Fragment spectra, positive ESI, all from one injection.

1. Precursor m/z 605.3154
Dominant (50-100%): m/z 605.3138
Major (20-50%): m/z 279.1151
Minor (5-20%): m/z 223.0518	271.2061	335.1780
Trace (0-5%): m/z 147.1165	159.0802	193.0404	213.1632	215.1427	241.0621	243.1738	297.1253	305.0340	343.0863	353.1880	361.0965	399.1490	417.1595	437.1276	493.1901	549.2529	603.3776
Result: [M+H]+ of Bis (2,4-di-tert-butylphenyl) pentaerythritol diphosphite (C33H50O6P2); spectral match. CC(C)(C)c1ccc(OP2OCC3(CO2)COP(Oc2ccc(C(C)(C)C)cc2C(C)(C)C)OC3)c(C(C)(C)C)c1. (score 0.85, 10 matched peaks). It comes off at 447 s.
Annotated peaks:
- 605.3138 C33H51O6P2+ precursor
- 335.1780 C19H28O3P+
- 279.1151 C15H20O3P+
- 271.2061 C19H27O+
- 243.1738 C17H23O+
- 223.0518 C11H12O3P+
- 215.1427 C15H19O+
- 213.1632 C16H21+
- 159.0802 C11H11O+

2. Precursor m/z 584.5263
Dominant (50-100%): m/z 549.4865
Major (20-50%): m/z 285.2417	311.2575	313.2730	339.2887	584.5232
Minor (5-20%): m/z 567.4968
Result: [M+NH4]+ of DG 32:1, C35H66O5 (rule-based lipid annotation). It comes off at 451 s.
Annotated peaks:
- 584.5232 C35H70NO5+ precursor
- 567.4968 C35H67O5+ loss of NH3
- 549.4865 C35H65O4+ loss of H2O + NH3
- 339.2887 C21H39O3+
- 313.2730 C19H37O3+
- 311.2575 C19H35O3+
- 285.2417 C17H33O3+

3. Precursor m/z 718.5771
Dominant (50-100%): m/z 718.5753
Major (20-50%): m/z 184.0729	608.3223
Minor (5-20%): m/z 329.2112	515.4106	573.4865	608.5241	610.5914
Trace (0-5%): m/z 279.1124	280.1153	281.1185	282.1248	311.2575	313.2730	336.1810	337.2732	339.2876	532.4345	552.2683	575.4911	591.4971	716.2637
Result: ether phosphatidylcholine; PC O-32:1; C40H80NO7P; [M+H]+. It comes off at 442 s.
Annotated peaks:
- 718.5753 C40H81NO7P+ precursor
- 573.4865 C37H65O4+
- 339.2876 C21H39O3+
- 337.2732 C21H37O3+
- 329.2112 C21H29O3+
- 313.2730 C19H37O3+
- 311.2575 C19H35O3+
- 184.0729 C5H15NO4P+

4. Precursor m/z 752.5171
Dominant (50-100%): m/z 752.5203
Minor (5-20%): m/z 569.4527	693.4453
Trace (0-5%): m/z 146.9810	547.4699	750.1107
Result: Likely formula C40H76NO8P ([M+Na]+, ion C40H76NNaO8P+). Class: Glycerophospholipids. Estimated probability 0.98. It comes off at 349 s.
Annotated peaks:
- 752.5203 C40H76NNaO8P+ precursor
- 693.4453 C37H67NaO8P+ loss of C3H9N
- 146.9810 C2H5NaO4P+

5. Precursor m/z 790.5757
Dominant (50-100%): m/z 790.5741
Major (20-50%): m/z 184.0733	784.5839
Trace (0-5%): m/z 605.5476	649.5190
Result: Level 3: PC O-38:7 | C46H80NO7P | [M+H]+. It comes off at 395 s.
Annotated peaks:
- 790.5741 C46H81NO7P+ precursor
- 184.0733 C5H15NO4P+

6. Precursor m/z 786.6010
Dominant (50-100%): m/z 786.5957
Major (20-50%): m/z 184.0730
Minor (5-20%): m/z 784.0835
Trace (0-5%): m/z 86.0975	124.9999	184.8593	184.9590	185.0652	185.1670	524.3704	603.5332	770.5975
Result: Lipid: PC 36:2 (C44H84NO8P, [M+H]+). It comes off at 422 s.
Annotated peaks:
- 786.5957 C44H85NO8P+ precursor
- 524.3704 C26H55NO7P+
- 184.0730 C5H15NO4P+
- 124.9999 C2H6O4P+

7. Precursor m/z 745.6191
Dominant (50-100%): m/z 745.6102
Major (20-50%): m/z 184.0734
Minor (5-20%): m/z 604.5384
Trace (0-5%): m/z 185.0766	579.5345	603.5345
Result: sphingomyelin; SM 37:1;O2; C42H85N2O6P; [M+H]+. It comes off at 421 s.
Annotated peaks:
- 184.0734 C5H15NO4P+

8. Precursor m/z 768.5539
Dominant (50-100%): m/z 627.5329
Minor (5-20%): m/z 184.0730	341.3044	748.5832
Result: Composition C43H79NO8P+; not identified further. Class: Glycerophospholipids. Estimated probability 0.99. It comes off at 424 s.
Annotated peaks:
- 627.5329 C41H71O4+
- 341.3044 C21H41O3+
- 184.0730 C5H15NO4P+

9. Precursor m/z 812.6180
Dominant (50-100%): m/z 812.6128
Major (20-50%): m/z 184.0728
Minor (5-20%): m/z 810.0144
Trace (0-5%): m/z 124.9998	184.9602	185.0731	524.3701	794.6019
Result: PC 38:3, C46H86NO8P, [M+H]+; phosphatidylcholine by its class-specific fragments. It comes off at 443 s.
Annotated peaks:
- 812.6128 C46H87NO8P+ precursor
- 794.6019 C46H85NO7P+ loss of H2O
- 184.0728 C5H15NO4P+
- 124.9998 C2H6O4P+

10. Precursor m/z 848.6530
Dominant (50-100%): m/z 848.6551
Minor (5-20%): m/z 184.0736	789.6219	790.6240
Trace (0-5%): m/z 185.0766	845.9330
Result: [M+H]+ of PC O-42:6, C50H90NO7P (rule-based lipid annotation). It comes off at 461 s.
Annotated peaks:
- 848.6551 C50H91NO7P+ precursor
- 184.0736 C5H15NO4P+

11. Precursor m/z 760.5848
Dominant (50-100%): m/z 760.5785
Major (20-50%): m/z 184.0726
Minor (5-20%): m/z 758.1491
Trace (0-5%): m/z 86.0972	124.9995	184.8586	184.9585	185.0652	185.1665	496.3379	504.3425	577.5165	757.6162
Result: phosphatidylcholine; PC 34:1; C42H82NO8P; [M+H]+. It comes off at 411 s.
Annotated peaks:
- 760.5785 C42H83NO8P+ precursor
- 496.3379 C24H51NO7P+
- 184.0726 C5H15NO4P+
- 124.9995 C2H6O4P+

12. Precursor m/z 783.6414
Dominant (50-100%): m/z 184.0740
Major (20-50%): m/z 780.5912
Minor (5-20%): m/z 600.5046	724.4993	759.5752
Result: Fragments are those of a sphingomyelin. Mass fits SM 40:3;O2, C45H87N2O6P, as [M+H]+. It comes off at 415 s.
Annotated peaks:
- 184.0740 C5H15NO4P+

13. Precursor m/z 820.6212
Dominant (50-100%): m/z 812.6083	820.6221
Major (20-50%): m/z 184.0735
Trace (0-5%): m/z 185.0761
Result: ether phosphatidylcholine; PC O-40:6; C48H86NO7P; [M+H]+. It comes off at 423 s.
Annotated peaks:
- 820.6221 C48H87NO7P+ precursor
- 184.0735 C5H15NO4P+

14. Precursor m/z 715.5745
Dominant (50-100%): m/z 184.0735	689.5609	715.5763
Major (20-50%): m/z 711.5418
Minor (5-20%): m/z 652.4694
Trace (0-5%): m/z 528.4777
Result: sphingomyelin; SM 35:2;O2; C40H79N2O6P; [M+H]+. It comes off at 350 s.
Annotated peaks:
- 715.5763 C40H80N2O6P+ precursor
- 689.5609 C38H78N2O6P+ loss of C2H2
- 184.0735 C5H15NO4P+

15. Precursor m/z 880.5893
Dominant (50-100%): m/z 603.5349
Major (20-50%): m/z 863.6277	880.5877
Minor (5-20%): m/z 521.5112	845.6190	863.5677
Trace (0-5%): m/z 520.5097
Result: Lipid: PI 36:2 (C45H83O13P, [M+NH4]+). It comes off at 353 s.
Annotated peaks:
- 880.5877 C45H87NO13P+ precursor
- 863.5677 C45H84O13P+ loss of NH3
- 603.5349 C39H71O4+
- 520.5097 C34H66NO2+

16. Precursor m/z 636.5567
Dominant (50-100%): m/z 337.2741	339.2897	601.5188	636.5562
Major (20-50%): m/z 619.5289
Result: Fragments are those of a diacylglycerol. Mass fits DG 18:1_18:2, C39H70O5, as [M+NH4]+. It comes off at 462 s.
Annotated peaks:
- 636.5562 C39H74NO5+ precursor
- 619.5289 C39H71O5+ loss of NH3
- 601.5188 C39H69O4+ loss of H2O + NH3
- 339.2897 C21H39O3+
- 337.2741 C21H37O3+

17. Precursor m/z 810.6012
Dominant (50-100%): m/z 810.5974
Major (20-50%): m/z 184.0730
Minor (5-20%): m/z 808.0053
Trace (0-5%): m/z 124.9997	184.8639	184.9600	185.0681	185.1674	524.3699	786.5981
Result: phosphatidylcholine; PC 38:4; C46H84NO8P; [M+H]+. It comes off at 422 s.
Annotated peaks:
- 810.5974 C46H85NO8P+ precursor
- 524.3699 C26H55NO7P+
- 184.0730 C5H15NO4P+
- 124.9997 C2H6O4P+

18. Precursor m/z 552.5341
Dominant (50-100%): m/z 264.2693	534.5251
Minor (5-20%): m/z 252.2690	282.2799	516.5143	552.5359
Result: Level 3: Cer 18:1;O2/17:0 | C35H69NO3 | [M+H]+. It comes off at 439 s.
Annotated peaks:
- 552.5359 C35H70NO3+ precursor
- 534.5251 C35H68NO2+ loss of H2O
- 516.5143 C35H66NO+ loss of 2 H2O
- 282.2799 C18H36NO+
- 264.2693 C18H34N+
- 252.2690 C17H34N+

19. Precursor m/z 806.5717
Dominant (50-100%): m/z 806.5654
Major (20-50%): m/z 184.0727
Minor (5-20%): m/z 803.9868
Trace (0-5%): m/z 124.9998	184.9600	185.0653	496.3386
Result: PC 38:6, C46H80NO8P, [M+H]+; phosphatidylcholine by its class-specific fragments. It comes off at 377 s.
Annotated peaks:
- 806.5654 C46H81NO8P+ precursor
- 184.0727 C5H15NO4P+
- 124.9998 C2H6O4P+

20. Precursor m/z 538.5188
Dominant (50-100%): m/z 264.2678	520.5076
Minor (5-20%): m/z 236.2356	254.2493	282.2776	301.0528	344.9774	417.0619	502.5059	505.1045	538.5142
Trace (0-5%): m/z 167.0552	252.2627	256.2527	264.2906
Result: Cer 18:1;O2/16:0, C34H67NO3, [M+H]+; ceramide by its class-specific fragments. It comes off at 413 s.
Annotated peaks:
- 538.5142 C34H68NO3+ precursor
- 520.5076 C34H66NO2+ loss of H2O
- 282.2776 C18H36NO+
- 264.2678 C18H34N+

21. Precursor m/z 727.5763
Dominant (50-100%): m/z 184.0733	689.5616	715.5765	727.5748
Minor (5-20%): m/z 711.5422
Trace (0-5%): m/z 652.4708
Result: Lipid: SM 36:3;O2 (C41H79N2O6P, [M+H]+). It comes off at 350 s.
Annotated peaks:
- 727.5748 C41H80N2O6P+ precursor
- 711.5422 C40H76N2O6P+ loss of CH4
- 689.5616 C38H78N2O6P+ loss of C3H2
- 184.0733 C5H15NO4P+

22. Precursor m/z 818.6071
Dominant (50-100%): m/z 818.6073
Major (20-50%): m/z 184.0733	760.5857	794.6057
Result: Lipid: PC O-40:7 (C48H84NO7P, [M+H]+). Sum composition; the individual chains are not resolved. It comes off at 413 s.
Annotated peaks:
- 818.6073 C48H85NO7P+ precursor
- 184.0733 C5H15NO4P+

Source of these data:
Source: Homo sapiens
Material: plasma
Dataset: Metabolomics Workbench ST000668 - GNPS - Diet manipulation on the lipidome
